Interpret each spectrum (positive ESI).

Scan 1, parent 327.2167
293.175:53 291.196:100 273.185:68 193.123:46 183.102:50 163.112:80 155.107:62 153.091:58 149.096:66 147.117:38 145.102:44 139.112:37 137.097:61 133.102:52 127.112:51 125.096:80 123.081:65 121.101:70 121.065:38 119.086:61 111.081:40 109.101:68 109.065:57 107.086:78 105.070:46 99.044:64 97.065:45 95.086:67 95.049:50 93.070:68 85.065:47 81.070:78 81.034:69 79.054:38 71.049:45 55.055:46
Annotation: Composition C18H31O5+; not identified further. (p = 1.00). It comes off at 3.7 min.
Fragment ions: 55.055 C4H7+ | 71.049 C4H7O+ | 79.054 C6H7+ | 81.034 C5H5O+ | 81.070 C6H9+ | 85.065 C5H9O+ | 93.070 C7H9+ | 95.049 C6H7O+ | 95.086 C7H11+ | 97.065 C6H9O+ | 99.044 C5H7O2+ | 105.070 C8H9+ | 107.086 C8H11+ | 109.065 C7H9O+ | 109.101 C8H13+ | 111.081 C7H11O+ | 119.086 C9H11+ | 121.065 C8H9O+ | 121.101 C9H13+ | 123.081 C8H11O+ | 125.096 C8H13O+ | 127.112 C8H15O+ | 133.102 C10H13+ | 137.097 C9H13O+ | 139.112 C9H15O+ | 145.102 C11H13+ | 147.117 C11H15+ | 149.096 C10H13O+ | 153.091 C9H13O2+ | 155.107 C9H15O2+ | 163.112 C11H15O+ | 183.102 C10H15O3+ | 193.123 C12H17O2+ | 273.185 C18H25O2+ (loss of 3 H2O) | 291.196 C18H27O3+ (loss of 2 H2O) | 293.175 C17H25O4+ (loss of CH6O)

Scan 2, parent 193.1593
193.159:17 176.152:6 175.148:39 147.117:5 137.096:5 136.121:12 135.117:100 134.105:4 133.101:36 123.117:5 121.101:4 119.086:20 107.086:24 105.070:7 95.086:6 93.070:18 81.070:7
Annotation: Ion C13H21O+, likely [M+H]+ of C13H20O; structure open. (p = 0.80). It comes off at 3.7 min.
Chance of each structure for C13H20O [M+H]+: 5% Ionone, CC(=O)C=CC1C(C)=CCCC1(C)C | 5% 1-(3-methyl-6-prop-1-en-2-ylcyclohex-2-en-1-yl)propan-2-one, C=C(C)C1CCC(C)=CC1CC(C)=O | 4% pseudoionone, CC(=O)C=CC=C(C)CCC=C(C)C | 86% none of these
Fragment ions: 81.070 C6H9+ | 93.070 C7H9+ | 95.086 C7H11+ (loss of C6H10O) | 105.070 C8H9+ (loss of C5H12O) | 107.086 C8H11+ (loss of C5H10O) | 119.086 C9H11+ (loss of C4H10O) | 121.101 C9H13+ (loss of C4H8O) | 123.117 C9H15+ (loss of C4H6O) | 133.101 C10H13+ (loss of C3H8O) | 135.117 C10H15+ (loss of C3H6O) | 137.096 C9H13O+ (loss of C4H8) | 147.117 C11H15+ (loss of C2H6O) | 175.148 C13H19+ (loss of H2O) | 193.159 precursor

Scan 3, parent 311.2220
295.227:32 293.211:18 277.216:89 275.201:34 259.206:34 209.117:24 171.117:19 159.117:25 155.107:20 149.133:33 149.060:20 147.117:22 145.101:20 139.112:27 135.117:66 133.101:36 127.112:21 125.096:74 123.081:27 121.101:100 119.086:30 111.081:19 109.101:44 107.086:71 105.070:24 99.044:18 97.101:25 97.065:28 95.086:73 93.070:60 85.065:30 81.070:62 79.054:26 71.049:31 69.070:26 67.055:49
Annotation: Composition C18H31O4+; not identified further. (p = 0.96). It comes off at 3.7 min.
Fragment ions: 67.055 C5H7+ | 69.070 C5H9+ | 71.049 C4H7O+ | 79.054 C6H7+ | 81.070 C6H9+ | 85.065 C5H9O+ | 93.070 C7H9+ | 95.086 C7H11+ | 97.065 C6H9O+ | 97.101 C7H13+ | 99.044 C5H7O2+ | 105.070 C8H9+ | 107.086 C8H11+ | 109.101 C8H13+ | 111.081 C7H11O+ | 119.086 C9H11+ | 121.101 C9H13+ | 123.081 C8H11O+ | 125.096 C8H13O+ | 127.112 C8H15O+ | 133.101 C10H13+ | 135.117 C10H15+ | 139.112 C9H15O+ | 145.101 C11H13+ | 147.117 C11H15+ | 149.060 C9H9O2+ | 149.133 C11H17+ | 155.107 C9H15O2+ | 159.117 C12H15+ | 171.117 C13H15+ | 209.117 C12H17O3+ | 275.201 C18H27O2+ (loss of 2 H2O) | 293.211 C18H29O3+ (loss of H2O)

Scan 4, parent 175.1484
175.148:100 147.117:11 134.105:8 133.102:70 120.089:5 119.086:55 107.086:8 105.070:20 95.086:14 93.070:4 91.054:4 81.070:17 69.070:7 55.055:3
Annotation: Composition C13H19+; not identified further. (p = 1.00). It comes off at 3.7 min.
Chance of each structure for C13H20O [M+H-H2O]+: 12% 2,5,5-trimethyl-1,3,6,7-tetrahydronaphthalen-2-ol, CC1(O)CC=C2C(=CCCC2(C)C)C1 | 3% CC1=CC2=CC(O)CC(C)(C)C2CC1 (in silico) | 85% none of these
Fragment ions: 55.055 C4H7+ | 69.070 C5H9+ | 81.070 C6H9+ (loss of C7H10) | 91.054 C7H7+ (loss of C6H12) | 93.070 C7H9+ (loss of C6H10) | 95.086 C7H11+ (loss of C6H8) | 105.070 C8H9+ (loss of C5H10) | 107.086 C8H11+ (loss of C5H8) | 119.086 C9H11+ (loss of C4H8) | 133.102 C10H13+ (loss of C3H6) | 147.117 C11H15+ (loss of C2H4) | 175.148 precursor

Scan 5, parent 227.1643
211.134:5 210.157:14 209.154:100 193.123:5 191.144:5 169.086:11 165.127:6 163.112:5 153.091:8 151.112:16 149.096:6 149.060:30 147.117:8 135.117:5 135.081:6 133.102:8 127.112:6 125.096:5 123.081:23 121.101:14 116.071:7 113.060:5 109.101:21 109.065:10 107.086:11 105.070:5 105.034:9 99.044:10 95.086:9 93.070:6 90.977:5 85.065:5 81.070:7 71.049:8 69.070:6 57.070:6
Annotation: Ion C13H23O3+, likely [M+H]+ of C13H22O3; structure open. (p = 0.98). It comes off at 3.8 min.
Fragment ions: 57.070 C4H9+ | 69.070 C5H9+ | 71.049 C4H7O+ | 81.070 C6H9+ | 85.065 C5H9O+ | 93.070 C7H9+ | 95.086 C7H11+ | 99.044 C5H7O2+ | 105.034 C7H5O+ | 105.070 C8H9+ | 107.086 C8H11+ | 109.065 C7H9O+ | 109.101 C8H13+ | 113.060 C6H9O2+ | 121.101 C9H13+ | 123.081 C8H11O+ | 125.096 C8H13O+ | 127.112 C8H15O+ | 133.102 C10H13+ (loss of C3H10O3) | 135.117 C10H15+ (loss of C3H8O3) | 147.117 C11H15+ (loss of C2H8O3) | 149.096 C10H13O+ (loss of C3H10O2) | 151.112 C10H15O+ (loss of C3H8O2) | 153.091 C9H13O2+ (loss of C4H10O) | 163.112 C11H15O+ (loss of C2H8O2) | 165.127 C11H17O+ (loss of C2H6O2) | 169.086 C9H13O3+ (loss of C4H10) | 191.144 C13H19O+ (loss of 2 H2O) | 193.123 C12H17O2+ (loss of CH6O) | 209.154 C13H21O2+ (loss of H2O) | 211.134 C12H19O3+ (loss of CH4)

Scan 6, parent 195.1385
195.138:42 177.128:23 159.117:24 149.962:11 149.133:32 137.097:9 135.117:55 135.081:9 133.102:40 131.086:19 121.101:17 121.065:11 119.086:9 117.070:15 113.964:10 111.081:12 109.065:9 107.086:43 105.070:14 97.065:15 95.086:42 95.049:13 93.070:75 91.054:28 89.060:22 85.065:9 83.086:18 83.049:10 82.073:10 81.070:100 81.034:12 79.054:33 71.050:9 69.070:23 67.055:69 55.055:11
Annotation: Composition C12H19O2+; not identified further. (p = 1.00). It comes off at 3.8 min.
Fragment ions: 55.055 C4H7+ | 67.055 C5H7+ | 69.070 C5H9+ | 71.050 C4H7O+ | 79.054 C6H7+ | 81.034 C5H5O+ | 81.070 C6H9+ | 83.049 C5H7O+ | 83.086 C6H11+ | 85.065 C5H9O+ | 91.054 C7H7+ | 93.070 C7H9+ | 95.049 C6H7O+ | 95.086 C7H11+ | 97.065 C6H9O+ (loss of C6H10O) | 105.070 C8H9+ (loss of C4H10O2) | 107.086 C8H11+ (loss of C4H8O2) | 109.065 C7H9O+ (loss of C5H10O) | 111.081 C7H11O+ (loss of C5H8O) | 117.070 C9H9+ (loss of C3H10O2) | 119.086 C9H11+ (loss of C3H8O2) | 121.065 C8H9O+ (loss of C4H10O) | 121.101 C9H13+ (loss of C3H6O2) | 131.086 C10H11+ (loss of C2H8O2) | 133.102 C10H13+ (loss of C2H6O2) | 135.081 C9H11O+ (loss of C3H8O) | 135.117 C10H15+ (loss of C2H4O2) | 137.097 C9H13O+ (loss of C3H6O) | 149.133 C11H17+ (loss of CH2O2) | 159.117 C12H15+ (loss of 2 H2O) | 177.128 C12H17O+ (loss of H2O) | 195.138 precursor

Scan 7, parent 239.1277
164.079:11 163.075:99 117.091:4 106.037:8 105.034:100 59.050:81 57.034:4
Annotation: Ion C13H19O4+, likely [M+H]+ of C13H18O4; structure open. Class: Benzene and substituted derivatives. (p = 0.99). It comes off at 3.9 min.
Chance of each structure for C13H18O4 [M+H]+: 5% 1-(1-hydroxypropan-2-yloxy)propan-2-yl benzoate, CC(CO)OCC(C)OC(=O)c1ccccc1 | 4% 3-(3-hydroxypropoxy)propyl benzoate, O=C(OCCCOCCCO)c1ccccc1 | 3% 1-(2-hydroxypropoxy)propan-2-yl benzoate, CC(O)COCC(C)OC(=O)c1ccccc1 | 88% none of these
Fragment ions: 57.034 C3H5O+ | 59.050 C3H7O+ | 105.034 C7H5O+ | 163.075 C10H11O2+ (loss of C3H8O2)

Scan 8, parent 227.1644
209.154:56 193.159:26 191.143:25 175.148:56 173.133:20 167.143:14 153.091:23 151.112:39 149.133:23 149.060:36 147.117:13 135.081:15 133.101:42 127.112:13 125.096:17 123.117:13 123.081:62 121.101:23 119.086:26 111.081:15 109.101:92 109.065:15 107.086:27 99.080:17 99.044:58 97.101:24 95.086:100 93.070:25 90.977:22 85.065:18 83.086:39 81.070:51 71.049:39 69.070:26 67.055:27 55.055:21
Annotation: Ion C13H23O3+, likely [M+H]+ of C13H22O3; structure open. (p = 0.91). It comes off at 4.0 min.
Chance of each structure for C13H22O3 [M+H]+: 17% 6,6-dimethyl-2,5,10-undecanetrione, CC(=O)CCCC(C)(C)C(=O)CCC(C)=O | 83% none of these
Fragment ions: 55.055 C4H7+ | 67.055 C5H7+ | 69.070 C5H9+ | 71.049 C4H7O+ | 81.070 C6H9+ | 83.086 C6H11+ | 85.065 C5H9O+ | 93.070 C7H9+ | 95.086 C7H11+ | 97.101 C7H13+ | 99.044 C5H7O2+ | 99.080 C6H11O+ | 107.086 C8H11+ | 109.065 C7H9O+ | 109.101 C8H13+ | 111.081 C7H11O+ | 119.086 C9H11+ | 121.101 C9H13+ | 123.081 C8H11O+ | 123.117 C9H15+ | 125.096 C8H13O+ | 127.112 C8H15O+ | 133.101 C10H13+ (loss of C3H10O3) | 147.117 C11H15+ (loss of C2H8O3) | 149.133 C11H17+ (loss of C2H6O3) | 151.112 C10H15O+ (loss of C3H8O2) | 153.091 C9H13O2+ (loss of C4H10O) | 167.143 C11H19O+ (loss of C2H4O2) | 173.133 C13H17+ (loss of 3 H2O) | 191.143 C13H19O+ (loss of 2 H2O) | 209.154 C13H21O2+ (loss of H2O)

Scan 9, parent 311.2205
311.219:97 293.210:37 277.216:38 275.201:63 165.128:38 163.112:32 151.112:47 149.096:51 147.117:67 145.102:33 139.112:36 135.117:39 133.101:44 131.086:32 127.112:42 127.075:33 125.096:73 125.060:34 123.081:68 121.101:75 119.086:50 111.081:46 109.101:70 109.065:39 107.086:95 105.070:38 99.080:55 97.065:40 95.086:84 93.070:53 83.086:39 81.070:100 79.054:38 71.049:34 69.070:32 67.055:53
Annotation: C18H32O5, [M+H-H2O]+: FA 18:2;O3 or an isomer (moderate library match). It comes off at 4.0 min.
Fragment ions: 67.055 C5H7+ | 69.070 C5H9+ | 79.054 C6H7+ | 81.070 C6H9+ | 83.086 C6H11+ | 93.070 C7H9+ | 95.086 C7H11+ | 97.065 C6H9O+ | 105.070 C8H9+ | 107.086 C8H11+ | 109.065 C7H9O+ | 109.101 C8H13+ | 111.081 C7H11O+ | 119.086 C9H11+ | 121.101 C9H13+ | 123.081 C8H11O+ | 125.096 C8H13O+ | 131.086 C10H11+ | 133.101 C10H13+ | 135.117 C10H15+ | 145.102 C11H13+ | 147.117 C11H15+ | 149.096 C10H13O+ | 151.112 C10H15O+ | 163.112 C11H15O+ | 165.128 C11H17O+ | 275.201 C18H27O2+ (loss of 2 H2O) | 293.210 C18H29O3+ (loss of H2O) | 311.219 precursor

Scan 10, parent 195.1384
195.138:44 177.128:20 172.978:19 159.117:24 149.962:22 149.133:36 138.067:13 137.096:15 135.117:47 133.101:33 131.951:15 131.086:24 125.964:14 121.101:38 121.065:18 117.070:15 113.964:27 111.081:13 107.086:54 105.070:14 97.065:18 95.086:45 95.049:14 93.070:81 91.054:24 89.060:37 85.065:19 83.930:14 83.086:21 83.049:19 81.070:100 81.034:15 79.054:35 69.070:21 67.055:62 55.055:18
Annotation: Composition C12H19O2+; not identified further. (p = 1.00). It comes off at 4.1 min.
Fragment ions: 55.055 C4H7+ | 67.055 C5H7+ | 69.070 C5H9+ | 79.054 C6H7+ | 81.034 C5H5O+ | 81.070 C6H9+ | 83.049 C5H7O+ | 83.086 C6H11+ | 85.065 C5H9O+ | 91.054 C7H7+ | 93.070 C7H9+ | 95.049 C6H7O+ | 95.086 C7H11+ | 97.065 C6H9O+ (loss of C6H10O) | 105.070 C8H9+ (loss of C4H10O2) | 107.086 C8H11+ (loss of C4H8O2) | 111.081 C7H11O+ (loss of C5H8O) | 117.070 C9H9+ (loss of C3H10O2) | 121.065 C8H9O+ (loss of C4H10O) | 121.101 C9H13+ (loss of C3H6O2) | 131.086 C10H11+ (loss of C2H8O2) | 133.101 C10H13+ (loss of C2H6O2) | 135.117 C10H15+ (loss of C2H4O2) | 137.096 C9H13O+ (loss of C3H6O) | 149.133 C11H17+ (loss of CH2O2) | 159.117 C12H15+ (loss of 2 H2O) | 177.128 C12H17O+ (loss of H2O) | 195.138 precursor

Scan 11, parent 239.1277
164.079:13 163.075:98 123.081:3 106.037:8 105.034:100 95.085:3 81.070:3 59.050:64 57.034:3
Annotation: Ion C13H19O4+, likely [M+H]+ of C13H18O4; structure open. (p = 0.98). It comes off at 4.1 min.
Chance of each structure for C13H18O4 [M+H]+: 10% 1-(2-hydroxypropoxy)propan-2-yl benzoate, CC(O)COCC(C)OC(=O)c1ccccc1 | 90% none of these
Fragment ions: 59.050 C3H7O+ | 105.034 C7H5O+ | 163.075 C10H11O2+ (loss of C3H8O2)

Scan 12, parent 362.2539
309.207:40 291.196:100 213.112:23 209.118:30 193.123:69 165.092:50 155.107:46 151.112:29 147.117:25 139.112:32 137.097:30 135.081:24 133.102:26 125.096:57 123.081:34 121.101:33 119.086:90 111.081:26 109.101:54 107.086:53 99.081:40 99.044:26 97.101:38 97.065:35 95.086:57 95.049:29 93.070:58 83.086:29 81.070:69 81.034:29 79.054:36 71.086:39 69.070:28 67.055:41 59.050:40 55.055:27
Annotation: Ion C18H36NO6+, likely [M+NH4]+ of C18H32O6; structure open. (p = 0.98). It comes off at 4.1 min.
Fragment ions: 55.055 C4H7+ | 59.050 C3H7O+ | 67.055 C5H7+ | 69.070 C5H9+ | 71.086 C5H11+ | 79.054 C6H7+ | 81.034 C5H5O+ | 81.070 C6H9+ | 83.086 C6H11+ | 93.070 C7H9+ | 95.049 C6H7O+ | 95.086 C7H11+ | 97.065 C6H9O+ | 97.101 C7H13+ | 99.044 C5H7O2+ | 99.081 C6H11O+ | 107.086 C8H11+ | 109.101 C8H13+ | 111.081 C7H11O+ | 119.086 C9H11+ | 121.101 C9H13+ | 123.081 C8H11O+ | 125.096 C8H13O+ | 133.102 C10H13+ | 135.081 C9H11O+ | 137.097 C9H13O+ | 139.112 C9H15O+ | 147.117 C11H15+ | 151.112 C10H15O+ | 155.107 C9H15O2+ | 165.092 C10H13O2+ | 193.123 C12H17O2+ | 291.196 C18H27O3+ (loss of H9NO3) | 309.207 C18H29O4+ (loss of 2 H2O + NH3)
